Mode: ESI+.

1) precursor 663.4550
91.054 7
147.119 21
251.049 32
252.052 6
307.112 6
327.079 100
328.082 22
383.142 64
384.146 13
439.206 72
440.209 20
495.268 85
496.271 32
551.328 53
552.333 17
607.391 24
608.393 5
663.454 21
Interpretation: Tentative: Tris(2,4-di-tert-butylphenyl)phosphate (C42H63O4P, [M+H]+), CC(C)(C)c1ccc(OP(=O)(Oc2ccc(C(C)(C)C)cc2C(C)(C)C)Oc2ccc(C(C)(C)C)cc2C(C)(C)C)c(C(C)(C)C)c1, or a close isomer. Compound class: Organic acids and derivatives > Organic phosphoric acids and derivatives. Observed at 419 s.

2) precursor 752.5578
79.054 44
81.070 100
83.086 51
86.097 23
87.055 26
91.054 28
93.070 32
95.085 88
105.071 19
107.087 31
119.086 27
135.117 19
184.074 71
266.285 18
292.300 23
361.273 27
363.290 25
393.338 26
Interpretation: Best ion formula, uncertain: C43H79NO7P+. Class: Glycerophospholipids. Observed at 423 s.

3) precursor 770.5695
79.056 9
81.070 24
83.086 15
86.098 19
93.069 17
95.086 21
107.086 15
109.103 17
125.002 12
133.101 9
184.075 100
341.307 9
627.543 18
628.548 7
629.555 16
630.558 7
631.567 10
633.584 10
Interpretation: Ion formula C43H81NO8P+; adduct and structure open. Observed at 432 s.

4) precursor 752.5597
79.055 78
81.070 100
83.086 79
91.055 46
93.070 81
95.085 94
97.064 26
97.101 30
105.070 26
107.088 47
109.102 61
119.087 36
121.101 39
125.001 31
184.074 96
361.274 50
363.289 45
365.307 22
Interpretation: Best ion formula, uncertain: C43H79NO7P+. Class: Glycerophospholipids. Observed at 433 s.

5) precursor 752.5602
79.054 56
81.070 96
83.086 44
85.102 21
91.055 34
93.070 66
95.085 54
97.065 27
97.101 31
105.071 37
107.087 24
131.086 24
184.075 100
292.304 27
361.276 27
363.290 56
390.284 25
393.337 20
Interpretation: Best ion formula, uncertain: C43H79NO7P+. Class: Glycerophospholipids. Observed at 436 s.

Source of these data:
Organisms in the study include: Mus musculus, Trypanosoma cruzi
MS platform: maXis
Data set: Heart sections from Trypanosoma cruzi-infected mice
